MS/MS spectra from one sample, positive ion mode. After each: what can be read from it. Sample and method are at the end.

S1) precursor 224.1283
58.0657:13[C3H8N+] 60.0813:8[C3H10N+] 79.0545:8[C6H7+] 93.0700:28[C7H9+] 113.9640:12 119.0494:6[C8H7O+] 121.0651:22[C8H9O+] 141.9589:14 155.9749:14 156.9828:6 165.0549:37[C9H9O3+ (loss of C3H9N)] 177.9568:6 200.9729:12 224.1284:100[C12H18NO3+ (precursor)]
Result: Ion formula C12H18NO3+; adduct and structure open. Estimated probability 1.00. tR 9.3 min.

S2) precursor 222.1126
58.0656:50[C3H8N+] 73.0287:9[C3H5O2+] 91.0542:14[C7H7+] 93.0700:15[C7H9+] 113.9639:12 119.0494:52[C8H7O+] 135.0444:14[C8H7O2+ (loss of C4H9NO)] 141.9590:14 155.9748:11 159.9692:9 165.0548:19[C9H9O3+ (loss of C3H7N)] 178.1229:46[C11H16NO+ (loss of CO2)] 200.9731:15 222.1126:100[C12H16NO3+ (precursor)]
Result: Ion formula C12H16NO3+; adduct and structure open. Estimated probability 1.00. tR 9.0 min.

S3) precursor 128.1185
58.0657:3 59.0609:28[C2H7N2+ (loss of C4H7N)] 60.0449:20 70.0655:23[C4H8N+ (loss of C2H6N2)] 81.0449:2 83.0606:12[C4H7N2+ (loss of C2H7N)] 84.0809:4 85.0762:7[C4H9N2+ (loss of C2H5N)] 86.0602:2 87.0918:2 100.0758:3 111.0919:100[C6H11N2+ (loss of NH3)] 112.0952:7 128.1185:15[C6H14N3+ (precursor)]
Result: Ion formula C6H14N3+; adduct and structure open. Estimated probability 1.00. tR 8.1 min.
Structure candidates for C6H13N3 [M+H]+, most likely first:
  2-(2-methyl-4,5-dihydroimidazol-1-yl)ethanamine, CC1=NCCN1CCN, p=10%
  other, p=90%

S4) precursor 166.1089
67.0294:5[C3H3N2+ (loss of C4H9N3)] 83.0605:2 84.0558:2 107.0606:3 109.0762:2 122.0716:4 124.0872:10[C6H10N3+ (loss of CH2N2)] 125.0825:100[C5H9N4+ (loss of C2H3N)] 126.0795:1 126.0858:4 148.0872:4 149.0824:13[C7H9N4+ (loss of NH3)] 150.1028:3 166.1090:23[C7H12N5+ (precursor)]
Result: Ion formula C7H12N5+; adduct and structure open. Estimated probability 1.00. tR 8.1 min.

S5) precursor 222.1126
58.0656:57[C3H8N+] 91.0543:17[C7H7+] 93.0700:15[C7H9+] 119.0494:52[C8H7O+] 121.0651:11[C8H9O+] 135.0443:10[C8H7O2+ (loss of C4H9NO)] 141.9590:15 155.9750:12 159.9693:10 163.0393:12[C9H7O3+ (loss of C3H9N)] 165.0548:19[C9H9O3+ (loss of C3H7N)] 178.1231:54[C11H16NO+ (loss of CO2)] 200.9729:11 222.1127:100[C12H16NO3+ (precursor)]
Result: Ion formula C12H16NO3+; adduct and structure open. Estimated probability 1.00. tR 9.3 min.

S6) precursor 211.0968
81.0701:4 87.0444:6[C4H7O2+] 89.0598:11[C4H9O2+] 99.0441:5[C5H7O2+] 105.0337:69[C7H5O+] 109.1015:5[C8H13+] 123.1171:4 126.9831:4 133.0863:6 149.0600:100[C9H9O2+ (loss of C2H6O2)] 150.0634:8 165.1633:4 192.1024:6 195.1235:9
Result: C11H15O4+; most likely C11H14O4 as [M+H]+. No structure assigned. Estimated probability 0.95. tR 8.8 min.
Structure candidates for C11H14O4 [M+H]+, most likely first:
  2-(2-Hydroxyethoxy)ethyl benzoate, O=C(OCCOCCO)c1ccccc1, p=57%
  other, p=43%

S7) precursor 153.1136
59.0609:8[C2H7N2+ (loss of C5H6N2)] 68.0499:9[C4H6N+ (loss of C3H7N3)] 70.0655:16[C4H8N+ (loss of C3H5N3)] 71.0607:14[C3H7N2+ (loss of C4H6N2)] 85.0762:11[C4H9N2+ (loss of C3H4N2)] 95.0605:27[C5H7N2+ (loss of C2H6N2)] 97.0762:9[C5H9N2+ (loss of C2H4N2)] 109.0762:11[C6H9N2+ (loss of CH4N2)] 110.0715:27[C5H8N3+ (loss of C2H5N)] 111.0793:20 111.0919:33[C6H11N2+ (loss of CH2N2)] 112.0871:100[C5H10N3+ (loss of C2H3N)] 136.0873:37[C7H10N3+ (loss of NH3)] 153.1137:50[C7H13N4+ (precursor)]
Result: Ion formula C7H13N4+; adduct and structure open. Estimated probability 1.00. tR 8.2 min.

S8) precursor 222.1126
58.0656:56[C3H8N+] 91.0543:12[C7H7+] 93.0700:11[C7H9+] 113.9639:13 119.0494:56[C8H7O+] 135.0444:11[C8H7O2+ (loss of C4H9NO)] 141.9590:14 155.9748:12 159.9693:10 163.0391:14[C9H7O3+ (loss of C3H9N)] 165.0548:19[C9H9O3+ (loss of C3H7N)] 178.1229:43[C11H16NO+ (loss of CO2)] 200.9729:11 222.1127:100[C12H16NO3+ (precursor)]
Result: Ion formula C12H16NO3+; adduct and structure open. Estimated probability 1.00. tR 9.5 min.

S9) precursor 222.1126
58.0656:56[C3H8N+] 91.0542:14[C7H7+] 93.0700:15[C7H9+] 113.9640:10 119.0494:52[C8H7O+] 121.0650:12[C8H9O+] 135.0443:14[C8H7O2+ (loss of C4H9NO)] 141.9587:10 155.9748:13 163.0389:11[C9H7O3+ (loss of C3H9N)] 165.0548:19[C9H9O3+ (loss of C3H7N)] 178.1229:60[C11H16NO+ (loss of CO2)] 200.9729:11 222.1126:100[C12H16NO3+ (precursor)]
Result: Ion formula C12H16NO3+; adduct and structure open. Estimated probability 1.00. tR 9.1 min.

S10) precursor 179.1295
56.0136:10 95.0605:28[C5H7N2+ (loss of C4H8N2)] 96.0557:12[C4H6N3+ (loss of C5H9N)] 97.0762:13[C5H9N2+ (loss of C4H6N2)] 110.0714:14[C5H8N3+ (loss of C4H7N)] 112.0872:12[C5H10N3+ (loss of C4H5N)] 116.9722:10 122.0715:16[C6H8N3+ (loss of C3H7N)] 136.0873:13[C7H10N3+ (loss of C2H5N)] 137.0826:100[C6H9N4+ (loss of C3H6)] 138.1030:20[C7H12N3+ (loss of C2H3N)] 139.0983:14[C6H11N4+ (loss of C3H4)] 161.0824:23 179.1295:30[C9H15N4+ (precursor)]
Result: Ion formula C9H15N4+; adduct and structure open. Estimated probability 1.00. tR 8.1 min.

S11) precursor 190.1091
67.0295:41[C3H3N2+] 80.0497:10[C5H6N+] 107.0606:19[C6H7N2+ (loss of C3H5N3)] 108.0558:10[C5H6N3+ (loss of C4H6N2)] 110.0715:6[C5H8N3+ (loss of C4H4N2)] 122.0715:6[C6H8N3+ (loss of C3H4N2)] 124.0872:8[C6H10N3+ (loss of C3H2N2)] 132.0560:6[C7H6N3+ (loss of C2H6N2)] 148.0872:22[C8H10N3+ (loss of CH2N2)] 149.0825:100[C7H9N4+ (loss of C2H3N)] 150.0856:6 150.0904:7 173.0826:18[C9H9N4+ (loss of NH3)] 190.1092:33[C9H12N5+ (precursor)]
Result: Ion formula C9H12N5+; adduct and structure open. Estimated probability 0.99. tR 8.1 min.

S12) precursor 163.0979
54.0344:47[C3H4N+] 80.0371:7 81.0449:48[C4H5N2+ (loss of C4H6N2)] 82.0527:52 95.0604:9[C5H7N2+ (loss of C3H4N2)] 97.0761:8[C5H9N2+ (loss of C3H2N2)] 121.0636:14[C6H7N3+•] 122.0715:100[C6H8N3+ (loss of C2H3N)] 123.0668:12[C5H7N4+ (loss of C3H4)] 123.0792:49[C6H9N3+•] 124.0871:6[C6H10N3+ (loss of C2HN)] 136.0872:23[C7H10N3+ (loss of HCN)] 140.0821:22 163.0979:82[C8H11N4+ (precursor)]
Result: Ion formula C8H11N4+; adduct and structure open. Estimated probability 1.00. tR 8.0 min.

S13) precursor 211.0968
70.0655:5 85.0649:3 86.0965:5 87.0443:4[C4H7O2+] 89.0599:7[C4H9O2+] 95.0492:3 105.0337:55[C7H5O+] 109.1015:3 133.0863:3 149.0600:100[C9H9O2+ (loss of C2H6O2)] 150.0633:13 151.0391:5[C8H7O3+ (loss of C3H8O)] 153.0910:3 167.0703:6[C9H11O3+ (loss of C2H4O)]
Result: C11H15O4+; most likely C11H14O4 as [M+H]+. No structure assigned. Class: Benzene and substituted derivatives. Estimated probability 0.96. tR 9.1 min.
Structure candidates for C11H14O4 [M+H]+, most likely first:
  2-(2-Hydroxyethoxy)ethyl benzoate, O=C(OCCOCCO)c1ccccc1, p=58%
  other, p=42%

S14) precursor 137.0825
55.0296:27[C2H3N2+ (loss of C4H6N2)] 56.0500:42[C3H6N+ (loss of C3H3N3)] 68.0498:11[C4H6N+ (loss of C2H3N3)] 69.0451:18[C3H5N2+ (loss of C3H4N2)] 81.0449:11[C4H5N2+ (loss of C2H4N2)] 83.0605:16[C4H7N2+ (loss of C2H2N2)] 95.0605:39[C5H7N2+ (loss of CH2N2)] 96.0557:100[C4H6N3+ (loss of C2H3N)] 97.0636:12 97.0761:29[C5H9N2+ (loss of CN2)] 109.0762:22 110.0714:17[C5H8N3+ (loss of HCN)] 121.0763:18 137.0826:60[C6H9N4+ (precursor)]
Result: Ion formula C6H9N4+; adduct and structure open. Estimated probability 0.96. tR 8.2 min.

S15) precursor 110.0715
54.0344:2[C3H4N+ (loss of C2H4N2)] 56.0500:2[C3H6N+ (loss of C2H2N2)] 58.0531:3 68.0499:9[C4H6N+ (loss of CH2N2)] 69.0451:23[C3H5N2+ (loss of C2H3N)] 70.0529:2 70.0655:10[C4H8N+ (loss of CN2)] 81.0449:7[C4H5N2+ (loss of CH3N)] 82.0653:2 83.0605:6[C4H7N2+ (loss of HCN)] 88.0044:1 93.0448:4[C5H5N2+ (loss of NH3)] 94.0652:2 110.0715:100[C5H8N3+ (precursor)]
Result: Ion formula C5H8N3+; adduct and structure open. Estimated probability 1.00. tR 8.2 min.

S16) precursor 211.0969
87.0442:5[C4H7O2+] 89.0598:6[C4H9O2+] 95.0493:5[C6H7O+] 95.0856:6[C7H11+] 99.0442:6[C5H7O2+] 105.0337:69[C7H5O+] 106.0370:5 109.1013:6[C8H13+] 133.1014:5[C10H13+ (loss of CH2O4)] 149.0599:100[C9H9O2+ (loss of C2H6O2)] 150.0633:9 151.0390:7[C8H7O3+ (loss of C3H8O)] 192.1021:5 195.1237:7
Result: C11H15O4+; most likely C11H14O4 as [M+H]+. No structure assigned. Estimated probability 0.96. tR 9.5 min.
Structure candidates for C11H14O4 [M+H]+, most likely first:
  2-(2-Hydroxyethoxy)ethyl benzoate, O=C(OCCOCCO)c1ccccc1, p=58%
  other, p=42%

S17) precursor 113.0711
56.0500:2[C3H6N+ (loss of C2H3NO)] 58.0656:2 68.0498:2[C4H6N+ (loss of CH3NO)] 69.0451:43[C3H5N2+ (loss of C2H4O)] 70.0484:1 70.0655:8[C4H8N+ (loss of HNCO)] 71.0607:9[C3H7N2+ (loss of C2H2O)] 72.0811:2 83.0605:2[C4H7N2+ (loss of CH2O)] 85.0761:3[C4H9N2+ (loss of CO)] 95.0605:5[C5H7N2+ (loss of H2O)] 96.0808:4 97.0761:3 113.0711:100[C5H9N2O+ (precursor)]
Result: C5H9N2O+; most likely C5H8N2O as [M+H]+. No structure assigned. Estimated probability 0.85. tR 8.2 min.
Structure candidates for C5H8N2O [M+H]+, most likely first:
  OCCn1ccnc1, p=15%
  other, p=85%

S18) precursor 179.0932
95.0605:31[C5H7N2+ (loss of C3H4N2O)] 96.0557:13[C4H6N3+ (loss of C4H5NO)] 97.0761:10[C5H9N2+ (loss of C3H2N2O)] 110.0715:15[C5H8N3+ (loss of C3H3NO)] 112.0870:9[C5H10N3+ (loss of C3HNO)] 116.9720:9 120.0558:9[C6H6N3+ (loss of C2H5NO)] 122.0715:12[C6H8N3+ (loss of C2H3NO)] 136.0873:14[C7H10N3+ (loss of HNCO)] 137.0826:100[C6H9N4+ (loss of C2H2O)] 138.0857:10 138.1030:13 161.0823:34[C8H9N4+ (loss of H2O)] 179.0931:20[C8H11N4O+ (precursor)]
Result: Ion formula C8H11N4O+; adduct and structure open. Estimated probability 0.96. tR 8.1 min.

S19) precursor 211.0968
80.9479:4 81.0700:4[C6H9+] 87.0441:9[C4H7O2+] 89.0599:10[C4H9O2+] 99.0442:5[C5H7O2+] 105.0337:50[C7H5O+] 106.0370:7 135.1171:4 149.0599:100[C9H9O2+ (loss of C2H6O2)] 150.0636:8 151.0390:6[C8H7O3+ (loss of C3H8O)] 195.0767:4 195.1233:8 211.0946:4[C11H15O4+ (precursor)]
Result: C11H15O4+; most likely C11H14O4 as [M+H]+. No structure assigned. Class: Benzene and substituted derivatives. Estimated probability 0.95. tR 9.6 min.
Structure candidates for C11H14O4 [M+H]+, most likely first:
  2-(2-Hydroxyethoxy)ethyl benzoate, O=C(OCCOCCO)c1ccccc1, p=57%
  other, p=43%

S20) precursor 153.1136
59.0608:10[C2H7N2+ (loss of C5H6N2)] 68.0498:8[C4H6N+ (loss of C3H7N3)] 70.0654:14[C4H8N+ (loss of C3H5N3)] 71.0607:14[C3H7N2+ (loss of C4H6N2)] 85.0761:10[C4H9N2+ (loss of C3H4N2)] 95.0605:25[C5H7N2+ (loss of C2H6N2)] 109.0762:11[C6H9N2+ (loss of CH4N2)] 110.0715:25[C5H8N3+ (loss of C2H5N)] 111.0793:24 111.0918:28[C6H11N2+ (loss of CH2N2)] 112.0871:100[C5H10N3+ (loss of C2H3N)] 136.0873:41[C7H10N3+ (loss of NH3)] 151.0980:10 153.1137:49[C7H13N4+ (precursor)]
Result: Ion formula C7H13N4+; adduct and structure open. Estimated probability 1.00. tR 8.0 min.

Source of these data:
Organism: Homo sapiens
Mass spectrometer: Q Exactive
Study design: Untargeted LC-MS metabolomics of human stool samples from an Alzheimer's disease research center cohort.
Material: stool
Title: U19 Stanford ADRC Samples
